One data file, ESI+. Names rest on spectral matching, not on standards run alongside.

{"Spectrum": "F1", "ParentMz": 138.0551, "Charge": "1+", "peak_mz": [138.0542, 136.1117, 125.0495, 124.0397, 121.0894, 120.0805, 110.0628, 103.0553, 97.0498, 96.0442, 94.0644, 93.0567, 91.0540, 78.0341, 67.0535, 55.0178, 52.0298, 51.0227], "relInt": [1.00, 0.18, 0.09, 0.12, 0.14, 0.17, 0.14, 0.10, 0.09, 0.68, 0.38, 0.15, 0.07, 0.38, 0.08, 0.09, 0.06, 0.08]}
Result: Fragment formulas: 96.0442 C5H6NO+, 94.0644 C6H8N+, 78.0341 C5H4N+. Composition C7H8NO2+; not identified further. Likely class: Pyridines and derivatives. Estimated probability 0.98. RT = 0.9 min

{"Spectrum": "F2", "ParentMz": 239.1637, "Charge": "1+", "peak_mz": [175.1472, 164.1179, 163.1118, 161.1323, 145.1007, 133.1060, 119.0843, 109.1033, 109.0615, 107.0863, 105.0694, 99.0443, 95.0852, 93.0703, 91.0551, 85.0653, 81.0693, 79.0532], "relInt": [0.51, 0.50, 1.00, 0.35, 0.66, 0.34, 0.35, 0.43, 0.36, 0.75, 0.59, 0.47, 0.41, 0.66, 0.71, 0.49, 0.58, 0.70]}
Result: Fragments: 163.1118 C11H15O+, 107.0863 C8H11+. Composition C14H23O3+; not identified further. Estimated probability 0.99. RT = 7.1 min

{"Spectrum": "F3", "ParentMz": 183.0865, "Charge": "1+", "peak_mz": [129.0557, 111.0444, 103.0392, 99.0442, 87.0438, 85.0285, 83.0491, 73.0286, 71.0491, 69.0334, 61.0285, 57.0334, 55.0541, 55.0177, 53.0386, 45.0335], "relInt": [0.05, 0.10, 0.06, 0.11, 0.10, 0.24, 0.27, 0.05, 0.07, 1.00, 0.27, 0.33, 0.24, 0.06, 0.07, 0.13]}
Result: C6H14O6, [M+H]+: Mannitol or an isomer (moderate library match). OCC(O)C(O)C(O)C(O)CO. RT = 0.8 min

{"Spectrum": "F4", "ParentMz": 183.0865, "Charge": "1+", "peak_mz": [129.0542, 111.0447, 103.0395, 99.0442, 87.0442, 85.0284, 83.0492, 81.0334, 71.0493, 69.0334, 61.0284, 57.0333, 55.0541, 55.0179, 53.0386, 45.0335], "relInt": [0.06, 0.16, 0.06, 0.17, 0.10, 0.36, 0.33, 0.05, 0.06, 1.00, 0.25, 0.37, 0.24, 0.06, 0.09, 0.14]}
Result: Level 3: C6H14O6 | [M+H]+ | Mannitol or isomer | C(O)(CO)C(O)C(O)C(O)CO. RT = 0.8 min

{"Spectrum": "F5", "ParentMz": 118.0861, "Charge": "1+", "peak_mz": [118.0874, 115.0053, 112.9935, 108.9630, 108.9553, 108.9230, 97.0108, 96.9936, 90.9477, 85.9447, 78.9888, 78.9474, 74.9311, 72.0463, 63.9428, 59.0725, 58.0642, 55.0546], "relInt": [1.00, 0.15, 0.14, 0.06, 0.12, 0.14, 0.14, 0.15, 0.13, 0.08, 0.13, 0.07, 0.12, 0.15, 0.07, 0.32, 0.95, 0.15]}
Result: Composition C5H12NO2+; not identified further. Estimated probability 0.99. RT = 4.9 min

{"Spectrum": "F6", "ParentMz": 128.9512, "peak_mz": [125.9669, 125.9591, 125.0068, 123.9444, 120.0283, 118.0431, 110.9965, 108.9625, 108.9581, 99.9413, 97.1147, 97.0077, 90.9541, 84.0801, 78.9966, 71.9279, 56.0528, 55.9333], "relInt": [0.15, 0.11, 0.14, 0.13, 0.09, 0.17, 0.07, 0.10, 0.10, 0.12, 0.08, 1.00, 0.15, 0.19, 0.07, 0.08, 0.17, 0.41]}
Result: Not annotated. RT = 2.1 min

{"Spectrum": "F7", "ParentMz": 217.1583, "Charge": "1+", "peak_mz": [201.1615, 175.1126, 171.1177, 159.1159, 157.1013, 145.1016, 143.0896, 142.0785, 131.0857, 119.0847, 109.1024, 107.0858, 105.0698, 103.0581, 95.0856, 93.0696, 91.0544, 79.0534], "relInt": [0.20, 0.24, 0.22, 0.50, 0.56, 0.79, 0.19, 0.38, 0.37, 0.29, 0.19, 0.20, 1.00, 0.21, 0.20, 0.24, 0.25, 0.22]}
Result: Composition C15H21O+; not identified further. Estimated probability 1.00. RT = 7.4 min

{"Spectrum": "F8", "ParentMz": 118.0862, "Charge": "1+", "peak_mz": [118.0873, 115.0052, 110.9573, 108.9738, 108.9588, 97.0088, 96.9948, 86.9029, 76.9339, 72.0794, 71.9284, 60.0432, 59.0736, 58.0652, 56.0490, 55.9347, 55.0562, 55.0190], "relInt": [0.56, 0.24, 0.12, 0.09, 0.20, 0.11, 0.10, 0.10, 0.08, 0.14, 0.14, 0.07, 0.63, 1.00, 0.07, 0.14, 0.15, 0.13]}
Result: Composition C5H12NO2+; not identified further. Estimated probability 0.97. RT = 1.5 min

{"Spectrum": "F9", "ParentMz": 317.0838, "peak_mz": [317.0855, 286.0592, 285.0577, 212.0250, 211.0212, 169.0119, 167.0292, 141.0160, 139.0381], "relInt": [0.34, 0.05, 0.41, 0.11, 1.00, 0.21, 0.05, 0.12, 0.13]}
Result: Unknown. RT = 5.5 min

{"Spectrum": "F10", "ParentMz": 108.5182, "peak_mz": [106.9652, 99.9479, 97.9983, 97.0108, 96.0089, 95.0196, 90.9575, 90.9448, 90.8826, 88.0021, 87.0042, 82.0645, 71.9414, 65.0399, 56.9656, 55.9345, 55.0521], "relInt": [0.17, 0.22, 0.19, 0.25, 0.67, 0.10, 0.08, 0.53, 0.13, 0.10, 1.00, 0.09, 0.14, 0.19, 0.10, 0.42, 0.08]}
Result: No annotation. RT = 6.6 min

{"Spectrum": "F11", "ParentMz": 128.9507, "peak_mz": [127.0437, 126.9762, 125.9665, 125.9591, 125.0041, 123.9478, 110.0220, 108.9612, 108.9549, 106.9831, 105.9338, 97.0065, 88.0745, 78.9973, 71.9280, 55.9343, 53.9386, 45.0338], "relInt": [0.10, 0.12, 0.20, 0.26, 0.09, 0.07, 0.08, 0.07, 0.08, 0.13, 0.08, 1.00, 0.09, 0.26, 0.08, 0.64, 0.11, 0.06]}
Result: Unknown. RT = 1.4 min

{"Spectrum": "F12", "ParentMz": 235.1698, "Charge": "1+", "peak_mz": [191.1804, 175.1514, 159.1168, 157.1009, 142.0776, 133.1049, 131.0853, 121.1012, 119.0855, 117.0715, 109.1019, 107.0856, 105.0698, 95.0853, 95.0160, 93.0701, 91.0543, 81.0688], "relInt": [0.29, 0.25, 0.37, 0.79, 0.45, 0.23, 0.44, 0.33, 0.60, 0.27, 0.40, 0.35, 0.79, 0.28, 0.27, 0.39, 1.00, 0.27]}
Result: Peaks explained: 157.1009 C12H13+, 105.0698 C8H9+, 91.0543 C7H7+. Composition C15H23O2+; not identified further. Estimated probability 1.00. RT = 7.2 min

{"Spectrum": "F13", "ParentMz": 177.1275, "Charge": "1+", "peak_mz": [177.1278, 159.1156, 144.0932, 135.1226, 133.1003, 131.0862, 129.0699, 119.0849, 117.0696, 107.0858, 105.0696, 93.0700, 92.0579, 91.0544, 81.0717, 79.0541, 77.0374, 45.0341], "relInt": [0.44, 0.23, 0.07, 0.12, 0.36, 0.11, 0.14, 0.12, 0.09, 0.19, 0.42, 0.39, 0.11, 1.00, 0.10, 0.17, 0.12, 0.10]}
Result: Composition C12H17O+; not identified further. May be an in-source fragment. Estimated probability 0.90. RT = 7.2 min

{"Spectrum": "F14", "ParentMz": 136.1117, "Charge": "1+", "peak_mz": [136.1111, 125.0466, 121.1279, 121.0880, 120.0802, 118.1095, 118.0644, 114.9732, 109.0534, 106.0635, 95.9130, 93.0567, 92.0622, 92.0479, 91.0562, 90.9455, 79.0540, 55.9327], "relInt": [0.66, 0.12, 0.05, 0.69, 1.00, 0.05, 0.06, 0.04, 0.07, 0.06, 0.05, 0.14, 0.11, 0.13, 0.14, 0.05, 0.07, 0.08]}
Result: Fragment formulas: 120.0802 C8H10N+, 79.0540 C6H7+. Composition C9H14N+; not identified further. Estimated probability 1.00. RT = 1.4 min

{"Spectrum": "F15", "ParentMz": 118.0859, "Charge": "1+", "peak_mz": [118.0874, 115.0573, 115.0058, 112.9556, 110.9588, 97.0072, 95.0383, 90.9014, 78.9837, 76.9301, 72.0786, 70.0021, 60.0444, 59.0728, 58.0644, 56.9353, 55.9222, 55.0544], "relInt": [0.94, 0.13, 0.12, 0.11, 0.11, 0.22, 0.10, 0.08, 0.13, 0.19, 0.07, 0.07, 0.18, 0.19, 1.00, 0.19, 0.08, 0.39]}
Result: Composition C5H12NO2+; not identified further. Estimated probability 1.00. RT = 4.3 min

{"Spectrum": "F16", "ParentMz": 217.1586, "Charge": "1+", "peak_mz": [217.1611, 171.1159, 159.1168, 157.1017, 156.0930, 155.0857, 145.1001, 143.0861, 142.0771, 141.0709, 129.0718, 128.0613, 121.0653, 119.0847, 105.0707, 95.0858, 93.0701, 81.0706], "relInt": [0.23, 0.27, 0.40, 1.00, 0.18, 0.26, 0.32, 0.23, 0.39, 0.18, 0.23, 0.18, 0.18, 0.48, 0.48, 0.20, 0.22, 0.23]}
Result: Peaks explained: 157.1017 C12H13+, 119.0847 C9H11+, 105.0707 C8H9+. Composition C15H21O+; not identified further. Estimated probability 1.00. RT = 7.4 min

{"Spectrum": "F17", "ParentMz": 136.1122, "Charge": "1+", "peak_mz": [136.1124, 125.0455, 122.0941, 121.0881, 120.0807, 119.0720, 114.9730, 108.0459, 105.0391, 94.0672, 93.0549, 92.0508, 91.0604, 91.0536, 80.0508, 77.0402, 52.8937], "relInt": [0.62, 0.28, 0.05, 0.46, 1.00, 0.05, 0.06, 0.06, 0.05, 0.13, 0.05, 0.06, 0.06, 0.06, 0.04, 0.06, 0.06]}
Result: Composition C9H14N+; not identified further. Estimated probability 0.97. RT = 1.2 min

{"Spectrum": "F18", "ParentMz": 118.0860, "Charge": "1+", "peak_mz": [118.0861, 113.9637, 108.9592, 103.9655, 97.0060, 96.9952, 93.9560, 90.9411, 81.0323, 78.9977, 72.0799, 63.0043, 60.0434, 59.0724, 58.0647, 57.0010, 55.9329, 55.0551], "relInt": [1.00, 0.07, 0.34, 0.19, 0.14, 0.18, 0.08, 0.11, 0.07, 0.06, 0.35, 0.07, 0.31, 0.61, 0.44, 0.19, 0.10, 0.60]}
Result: Composition C5H12NO2+; not identified further. Likely class: Carboxylic acids and derivatives. Estimated probability 1.00. RT = 4.9 min

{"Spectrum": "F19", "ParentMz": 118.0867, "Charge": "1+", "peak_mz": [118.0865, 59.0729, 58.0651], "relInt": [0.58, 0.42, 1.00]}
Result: Composition C5H12NO2+; not identified further. Estimated probability 0.92. RT = 0.8 min

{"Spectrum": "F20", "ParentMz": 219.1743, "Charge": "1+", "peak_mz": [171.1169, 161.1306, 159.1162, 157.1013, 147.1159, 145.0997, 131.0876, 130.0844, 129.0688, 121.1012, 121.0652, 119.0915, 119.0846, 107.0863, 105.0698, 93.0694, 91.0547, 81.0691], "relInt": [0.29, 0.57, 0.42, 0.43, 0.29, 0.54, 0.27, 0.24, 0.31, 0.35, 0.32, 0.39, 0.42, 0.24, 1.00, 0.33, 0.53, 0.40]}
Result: Fragments: 159.1162 C12H15+, 157.1013 C12H13+, 119.0846 C9H11+, 105.0698 C8H9+, 91.0547 C7H7+, 81.0691 C6H9+. Composition C15H23O+; not identified further. Estimated probability 0.99. RT = 7.4 min

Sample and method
Sample origin: Dictyotales
Mass spectrometer: UHPLC-ESI-MS qTof
Preparation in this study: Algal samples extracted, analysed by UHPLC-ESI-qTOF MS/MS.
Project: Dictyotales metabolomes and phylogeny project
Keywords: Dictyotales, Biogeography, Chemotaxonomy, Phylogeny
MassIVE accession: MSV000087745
